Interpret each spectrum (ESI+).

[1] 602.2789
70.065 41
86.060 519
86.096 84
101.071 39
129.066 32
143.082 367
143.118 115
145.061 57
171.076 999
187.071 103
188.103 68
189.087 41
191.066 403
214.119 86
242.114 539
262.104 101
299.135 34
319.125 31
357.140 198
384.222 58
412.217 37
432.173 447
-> C24H40N7O11+; most likely C24H39N7O11 as [M+H]+. No structure assigned. Confidence 0.98. Retention 1.4 min.
Assigned peaks: m/z 70.065 C4H8N+; m/z 86.060 C4H8NO+; m/z 86.096 C5H12N+; m/z 143.082 C6H11N2O2+; m/z 143.118 C7H15N2O+; m/z 145.061 C5H9N2O3+; m/z 171.076 C7H11N2O3+; m/z 187.071 C7H11N2O4+; m/z 188.103 C7H14N3O3+; m/z 191.066 C6H11N2O5+; m/z 214.119 C9H16N3O3+; m/z 242.114 C10H16N3O4+; m/z 262.104 C9H16N3O6+; m/z 357.140 C14H21N4O7+; m/z 432.173 C16H26N5O9+

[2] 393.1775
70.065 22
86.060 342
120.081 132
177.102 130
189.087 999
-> C18H25N4O6+; most likely C18H24N4O6 as [M+H]+. No structure assigned. Likely class: Carboxylic acids and derivatives. Confidence 1.00. Retention 1.4 min.
Assigned peaks: m/z 86.060 C4H8NO+; m/z 120.081 C8H10N+; m/z 177.102 C10H13N2O+; m/z 189.087 C7H13N2O4+
Chance of each structure for C18H24N4O6 [M+H]+: NC(Cc1ccccc1)C(=O)NCC(=O)N1CC(O)CC1C(=O)NCC(=O)O (in silico), p=0.19; NCC(=O)NC(Cc1ccccc1)C(=O)N1CC(O)CC1C(=O)NCC(=O)O (in silico), p=0.03; not listed, p=0.78

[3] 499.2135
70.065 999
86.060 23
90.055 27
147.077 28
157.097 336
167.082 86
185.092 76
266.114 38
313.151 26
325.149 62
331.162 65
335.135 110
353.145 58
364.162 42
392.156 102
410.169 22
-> C20H31N6O9+; most likely C20H30N6O9 as [M+H]+. No structure assigned. Likely class: Polypeptides. Confidence 0.92. Retention 1.4 min.
Assigned peaks: m/z 70.065 C4H8N+; m/z 157.097 C7H13N2O2+; m/z 167.082 C8H11N2O2+; m/z 185.092 C8H13N2O3+; m/z 325.149 C13H25O9+; m/z 331.162 C13H23N4O6+; m/z 335.135 C15H19N4O5+; m/z 353.145 C15H21N4O6+; m/z 364.162 C16H22N5O5+; m/z 392.156 C17H22N5O6+
Chance of each structure for C20H30N6O9 [M+H]+: CC(NC(=O)CNC(=O)C(CO)NC(=O)C1CCCN1C(=O)CNC(=O)C1CCC(=O)N1)C(=O)O (in silico), p=0.20; not listed, p=0.80

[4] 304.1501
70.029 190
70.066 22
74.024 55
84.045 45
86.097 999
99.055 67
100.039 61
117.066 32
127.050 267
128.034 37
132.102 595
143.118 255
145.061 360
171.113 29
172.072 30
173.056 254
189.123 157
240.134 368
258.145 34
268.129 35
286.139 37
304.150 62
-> C12H22N3O6+; most likely C12H21N3O6 as [M+H]+. No structure assigned. Likely class: Polypeptides. Confidence 1.00. Retention 1.4 min.
Assigned peaks: m/z 70.029 C3H4NO+; m/z 74.024 C2H4NO2+; m/z 84.045 C4H6NO+; m/z 86.097 C5H12N+; m/z 99.055 C4H7N2O+; m/z 100.039 C4H6NO2+; m/z 127.050 C5H7N2O2+; m/z 132.102 C6H14NO2+; m/z 143.118 C7H15N2O+; m/z 145.061 C5H9N2O3+; m/z 173.056 C6H9N2O4+; m/z 189.123 C8H17N2O3+; m/z 240.134 C11H18N3O3+; m/z 304.150 C12H22N3O6+ (precursor)
Chance of each structure for C12H21N3O6 [M+H]+: Asp-Gly-Leu, CC(C)CC(NC(=O)CNC(=O)C(N)CC(=O)O)C(=O)O, p=0.17; Asp-Gly-Ile, CCC(C)C(NC(=O)CNC(=O)C(N)CC(=O)O)C(=O)O, p=0.09; not listed, p=0.74

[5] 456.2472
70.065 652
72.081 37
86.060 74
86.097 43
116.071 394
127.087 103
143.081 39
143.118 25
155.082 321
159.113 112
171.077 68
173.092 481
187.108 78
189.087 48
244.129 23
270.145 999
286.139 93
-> C20H34N5O7+; most likely C20H33N5O7 as [M+H]+. No structure assigned. Likely class: Polypeptides. Confidence 0.99. Retention 1.5 min.
Assigned peaks: m/z 70.065 C4H8N+; m/z 86.060 C4H8NO+; m/z 86.097 C5H12N+; m/z 116.071 C5H10NO2+; m/z 127.087 C6H11N2O+; m/z 155.082 C7H11N2O2+; m/z 159.113 C7H15N2O2+; m/z 171.077 C7H11N2O3+; m/z 173.092 C7H13N2O3+; m/z 187.108 C8H15N2O3+; m/z 189.087 C7H13N2O4+; m/z 270.145 C12H20N3O4+; m/z 286.139 C12H20N3O5+

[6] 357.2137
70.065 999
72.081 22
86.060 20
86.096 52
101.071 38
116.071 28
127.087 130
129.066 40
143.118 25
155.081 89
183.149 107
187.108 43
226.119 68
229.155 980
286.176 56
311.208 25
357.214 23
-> The ion is C16H29N4O5+. Likely class: Polypeptides. May be an in-source fragment. Confidence 1.00. Retention 1.5 min.
Assigned peaks: m/z 70.065 C4H8N+; m/z 86.096 C5H12N+; m/z 127.087 C6H11N2O+; m/z 129.066 C5H9N2O2+; m/z 155.081 C7H11N2O2+; m/z 183.149 C10H19N2O+; m/z 187.108 C8H15N2O3+; m/z 226.119 C10H16N3O3+; m/z 229.155 C11H21N2O3+; m/z 286.176 C13H24N3O4+; m/z 357.214 C16H29N4O5+ (precursor)

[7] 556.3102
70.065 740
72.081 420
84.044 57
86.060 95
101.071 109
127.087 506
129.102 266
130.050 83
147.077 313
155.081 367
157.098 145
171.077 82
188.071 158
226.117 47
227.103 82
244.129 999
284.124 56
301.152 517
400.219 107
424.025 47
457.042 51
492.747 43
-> C24H42N7O8+; most likely C24H41N7O8 as [M+H]+. No structure assigned. Confidence 0.93. Retention 1.5 min.
Assigned peaks: m/z 70.065 C4H8N+; m/z 72.081 C4H10N+; m/z 84.044 C4H6NO+; m/z 86.060 C4H8NO+; m/z 101.071 C4H9N2O+; m/z 127.087 C6H11N2O+; m/z 129.102 C6H13N2O+; m/z 130.050 C5H8NO3+; m/z 147.077 C5H11N2O3+; m/z 155.081 C7H11N2O2+; m/z 157.098 C7H13N2O2+; m/z 171.077 C7H11N2O3+; m/z 188.071 C11H10NO2+; m/z 227.103 C10H15N2O4+; m/z 244.129 C10H18N3O4+; m/z 284.124 C12H18N3O5+; m/z 301.152 C12H21N4O5+; m/z 400.219 C17H30N5O6+

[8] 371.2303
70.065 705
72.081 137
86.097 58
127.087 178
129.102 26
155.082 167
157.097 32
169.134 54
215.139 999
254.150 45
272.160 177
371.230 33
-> C17H31N4O5+; most likely C17H30N4O5 as [M+H]+. No structure assigned. Confidence 0.97. Retention 1.6 min.
Assigned peaks: m/z 70.065 C4H8N+; m/z 72.081 C4H10N+; m/z 86.097 C5H12N+; m/z 127.087 C6H11N2O+; m/z 155.082 C7H11N2O2+; m/z 169.134 C9H17N2O+; m/z 215.139 C10H19N2O3+; m/z 254.150 C12H20N3O3+; m/z 272.160 C12H22N3O4+; m/z 371.230 C17H31N4O5+ (precursor)
Chance of each structure for C17H30N4O5 [M+H]+: CC(C)C(NC(=O)C1CCCN1C(=O)C(NC(=O)CN)C(C)C)C(=O)O (in silico), p=0.21; not listed, p=0.79

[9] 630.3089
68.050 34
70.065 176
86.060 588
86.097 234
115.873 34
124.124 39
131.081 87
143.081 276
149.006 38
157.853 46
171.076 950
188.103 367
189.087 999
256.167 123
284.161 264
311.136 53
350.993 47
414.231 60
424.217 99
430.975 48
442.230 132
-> C26H44N7O11+; most likely C26H43N7O11 as [M+H]+. No structure assigned. Likely class: Carboxylic acids and derivatives. Confidence 0.93. Retention 1.6 min.
Assigned peaks: m/z 70.065 C4H8N+; m/z 86.060 C4H8NO+; m/z 86.097 C5H12N+; m/z 131.081 C5H11N2O2+; m/z 143.081 C6H11N2O2+; m/z 171.076 C7H11N2O3+; m/z 188.103 C7H14N3O3+; m/z 189.087 C7H13N2O4+; m/z 414.231 C13H32N7O8+; m/z 424.217 C18H34NO10+

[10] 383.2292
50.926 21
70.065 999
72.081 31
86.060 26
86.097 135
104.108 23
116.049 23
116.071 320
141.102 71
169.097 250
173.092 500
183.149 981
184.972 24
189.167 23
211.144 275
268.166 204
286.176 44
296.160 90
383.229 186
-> C18H31N4O5+; most likely C18H30N4O5 as [M+H]+. No structure assigned. Confidence 0.96. Retention 1.7 min.
Assigned peaks: m/z 70.065 C4H8N+; m/z 86.097 C5H12N+; m/z 116.071 C5H10NO2+; m/z 141.102 C7H13N2O+; m/z 169.097 C8H13N2O2+; m/z 173.092 C7H13N2O3+; m/z 183.149 C10H19N2O+; m/z 211.144 C11H19N2O2+; m/z 268.166 C13H22N3O3+; m/z 286.176 C13H24N3O4+; m/z 296.160 C14H22N3O4+; m/z 383.229 C18H31N4O5+ (precursor)
Chance of each structure for C18H30N4O5 [M+H]+: CCC(C)C(NC(=O)C1CCCN1)C(=O)NCC(=O)N1CCCC1C(=O)O (in silico), p=0.07; CC(C)CC(NC(=O)C1CCCN1)C(=O)NCC(=O)N1CCCC1C(=O)O (in silico), p=0.06; not listed, p=0.87

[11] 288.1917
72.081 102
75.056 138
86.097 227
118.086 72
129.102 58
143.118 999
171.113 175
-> C13H26N3O4+; most likely C13H25N3O4 as [M+H]+. No structure assigned. Confidence 0.99. Retention 1.7 min.
Assigned peaks: m/z 72.081 C4H10N+; m/z 75.056 C2H7N2O+; m/z 86.097 C5H12N+; m/z 118.086 C5H12NO2+; m/z 129.102 C6H13N2O+; m/z 143.118 C7H15N2O+; m/z 171.113 C8H15N2O2+
Chance of each structure for C13H25N3O4 [M+H]+: Gly-Ile-Val, CCC(C)C(NC(=O)CN)C(=O)NC(C(=O)O)C(C)C, p=0.23; Gly-Leu-Val, CC(C)CC(NC(=O)CN)C(=O)NC(C(=O)O)C(C)C, p=0.07; not listed, p=0.70

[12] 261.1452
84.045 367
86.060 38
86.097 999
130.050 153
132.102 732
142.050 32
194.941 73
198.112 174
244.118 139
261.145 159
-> [M+H]+ of gamma-Glutamylleucine (C11H20N2O5); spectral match. CC(C)CC(NC(=O)CCC(N)C(=O)O)C(=O)O Stereochemistry is not determined. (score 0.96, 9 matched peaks). Retention 1.7 min.
Assigned peaks: m/z 84.045 C4H6NO+; m/z 86.060 C4H8NO+; m/z 86.097 C5H12N+; m/z 130.050 C5H8NO3+; m/z 132.102 C6H14NO2+; m/z 142.050 C6H8NO3+; m/z 198.112 C10H16NO3+; m/z 244.118 C11H18NO5+; m/z 261.145 C11H21N2O5+ (precursor)

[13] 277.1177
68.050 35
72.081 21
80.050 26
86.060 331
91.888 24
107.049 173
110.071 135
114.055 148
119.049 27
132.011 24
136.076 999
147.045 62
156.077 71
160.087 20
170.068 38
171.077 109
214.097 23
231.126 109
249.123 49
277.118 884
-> The ion is C14H17N2O4+. Likely class: Carboxylic acids and derivatives. Confidence 0.98. Retention 1.8 min.
Assigned peaks: m/z 86.060 C4H8NO+; m/z 107.049 C7H7O+; m/z 114.055 C5H8NO2+; m/z 136.076 C8H10NO+; m/z 147.045 C9H7O2+; m/z 171.077 C7H11N2O3+; m/z 249.123 C13H17N2O3+; m/z 277.118 C14H17N2O4+ (precursor)

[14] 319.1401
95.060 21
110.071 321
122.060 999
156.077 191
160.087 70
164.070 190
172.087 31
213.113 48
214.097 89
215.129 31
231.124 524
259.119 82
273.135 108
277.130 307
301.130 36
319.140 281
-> C15H19N4O4+; most likely C15H18N4O4 as [M+H]+. No structure assigned. Likely class: Carboxylic acids and derivatives. Confidence 0.91. Retention 1.8 min.
Assigned peaks: m/z 110.071 C5H8N3+; m/z 122.060 C7H8NO+; m/z 156.077 C6H10N3O2+; m/z 160.087 C9H10N3+; m/z 164.070 C9H10NO2+; m/z 213.113 C12H13N4+; m/z 214.097 C12H12N3O+; m/z 231.124 C12H15N4O+; m/z 259.119 C13H15N4O2+; m/z 273.135 C14H17N4O2+; m/z 277.130 C13H17N4O3+; m/z 319.140 C15H19N4O4+ (precursor)
Chance of each structure for C15H18N4O4 [M+H]+: CC(=O)c1cccn1CCC(=O)NC(Cc1cnc[nH]1)C(=O)O (in silico), p=0.17; not listed, p=0.83

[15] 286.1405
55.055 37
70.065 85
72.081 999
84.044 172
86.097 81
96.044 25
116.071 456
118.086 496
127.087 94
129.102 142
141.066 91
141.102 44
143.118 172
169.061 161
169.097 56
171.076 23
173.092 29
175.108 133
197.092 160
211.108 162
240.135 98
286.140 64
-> The ion is C12H20N3O5+. Confidence 1.00. Retention 1.8 min.
Assigned peaks: m/z 70.065 C4H8N+; m/z 72.081 C4H10N+; m/z 84.044 C4H6NO+; m/z 86.097 C5H12N+; m/z 116.071 C5H10NO2+; m/z 118.086 C5H12NO2+; m/z 127.087 C6H11N2O+; m/z 129.102 C6H13N2O+; m/z 141.066 C6H9N2O2+; m/z 141.102 C7H13N2O+; m/z 143.118 C7H15N2O+; m/z 169.061 C7H9N2O3+; m/z 169.097 C8H13N2O2+; m/z 175.108 C7H15N2O3+; m/z 197.092 C9H13N2O3+; m/z 211.108 C10H15N2O3+; m/z 240.135 C11H18N3O3+; m/z 286.140 C12H20N3O5+ (precursor)

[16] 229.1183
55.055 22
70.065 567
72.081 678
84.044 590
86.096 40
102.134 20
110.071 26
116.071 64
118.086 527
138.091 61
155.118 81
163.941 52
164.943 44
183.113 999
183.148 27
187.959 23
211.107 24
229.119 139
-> The ion is C10H17N2O4+. Likely class: Carboxylic acids and derivatives. Confidence 1.00. Retention 1.8 min.
Assigned peaks: m/z 70.065 C4H8N+; m/z 72.081 C4H10N+; m/z 84.044 C4H6NO+; m/z 86.096 C5H12N+; m/z 116.071 C5H10NO2+; m/z 118.086 C5H12NO2+; m/z 138.091 C8H12NO+; m/z 155.118 C8H15N2O+; m/z 183.113 C9H15N2O2+; m/z 229.119 C10H17N2O4+ (precursor)
Chance of each structure for C10H16N2O4 [M+H]+: Pyroglutamylvaline, CC(C)C(NC(=O)C1CCC(=O)N1)C(=O)O, p=0.29; 3-(3,6-dioxo-5-propan-2-ylpiperazin-2-yl)propanoic acid, CC(C)C1NC(=O)C(CCC(=O)O)NC1=O, p=0.07; not listed, p=0.64

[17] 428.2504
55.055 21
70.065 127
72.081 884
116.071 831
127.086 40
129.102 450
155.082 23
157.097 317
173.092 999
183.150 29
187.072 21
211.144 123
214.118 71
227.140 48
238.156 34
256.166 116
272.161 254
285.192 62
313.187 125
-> C19H34N5O6+; most likely C19H33N5O6 as [M+H]+. No structure assigned. Confidence 0.98. Retention 1.9 min.
Assigned peaks: m/z 70.065 C4H8N+; m/z 72.081 C4H10N+; m/z 116.071 C5H10NO2+; m/z 127.086 C6H11N2O+; m/z 129.102 C6H13N2O+; m/z 157.097 C7H13N2O2+; m/z 173.092 C7H13N2O3+; m/z 211.144 C11H19N2O2+; m/z 214.118 C9H16N3O3+; m/z 227.140 C11H19N2O3+; m/z 256.166 C12H22N3O3+; m/z 272.161 C12H22N3O4+; m/z 285.192 C13H25N4O3+; m/z 313.187 C14H25N4O4+
Chance of each structure for C19H33N5O6 [M+H]+: CC(C)C(NC(=O)CN)C(=O)NC(C(=O)NCC(=O)N1CCCC1C(=O)O)C(C)C (in silico), p=0.17; CC(C)C(N)C(=O)NCC(=O)NC(C(=O)NCC(=O)N1CCCC1C(=O)O)C(C)C (in silico), p=0.05; not listed, p=0.78

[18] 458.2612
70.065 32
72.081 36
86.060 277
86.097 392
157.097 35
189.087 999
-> The ion is C20H36N5O7+. Confidence 0.98. Retention 2.0 min.
Assigned peaks: m/z 86.060 C4H8NO+; m/z 86.097 C5H12N+; m/z 189.087 C7H13N2O4+

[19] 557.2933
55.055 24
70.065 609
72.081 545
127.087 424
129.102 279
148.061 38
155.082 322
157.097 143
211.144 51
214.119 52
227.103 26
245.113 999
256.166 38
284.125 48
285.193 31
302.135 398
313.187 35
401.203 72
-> C24H41N6O9+; most likely C24H40N6O9 as [M+H]+. No structure assigned. Likely class: Polypeptides. Confidence 0.95. Retention 2.0 min.
Assigned peaks: m/z 70.065 C4H8N+; m/z 72.081 C4H10N+; m/z 127.087 C6H11N2O+; m/z 129.102 C6H13N2O+; m/z 155.082 C7H11N2O2+; m/z 157.097 C7H13N2O2+; m/z 211.144 C11H19N2O2+; m/z 214.119 C9H16N3O3+; m/z 245.113 C10H17N2O5+; m/z 284.125 C12H18N3O5+; m/z 302.135 C12H20N3O6+; m/z 401.203 C17H29N4O7+
Chance of each structure for C24H40N6O9 [M+H]+: CC(C)C(NC(=O)CN)C(=O)NC(C(=O)NCC(=O)N1CCCC1C(=O)NC(CCC(=O)O)C(=O)O)C(C)C (in silico), p=0.13; CC(C)C(N)C(=O)NCC(=O)NC(C(=O)NCC(=O)N1CCCC1C(=O)NC(CCC(=O)O)C(=O)O)C(C)C (in silico), p=0.04; not listed, p=0.83

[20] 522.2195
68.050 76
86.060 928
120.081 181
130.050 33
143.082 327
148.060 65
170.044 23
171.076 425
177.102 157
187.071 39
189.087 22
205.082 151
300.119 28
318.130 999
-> C23H32N5O9+; most likely C23H31N5O9 as [M+H]+. No structure assigned. Confidence 0.99. Retention 2.2 min.
Assigned peaks: m/z 68.050 C4H6N+; m/z 86.060 C4H8NO+; m/z 120.081 C8H10N+; m/z 143.082 C6H11N2O2+; m/z 148.060 C5H10NO4+; m/z 171.076 C7H11N2O3+; m/z 177.102 C10H13N2O+; m/z 205.082 C7H13N2O5+; m/z 318.130 C12H20N3O7+
Chance of each structure for C23H31N5O9 [M+H]+: NCC(=O)NC(Cc1ccccc1)C(=O)N1CC(O)CC1C(=O)NCC(=O)NC(CCC(=O)O)C(=O)O (in silico), p=0.20; not listed, p=0.80

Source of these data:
Acquired on: Q Exactive
Preparation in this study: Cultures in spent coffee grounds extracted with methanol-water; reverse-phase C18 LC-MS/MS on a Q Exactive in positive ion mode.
Run type: medium control
Time: 8 days
Extract: methanol-water 4:1
Method: C18 positive mode Q Exactive
Material: spent coffee grounds
Study: Paenibacillus in spent coffee grounds
Keywords: Paenibacillus, Coffee, Food
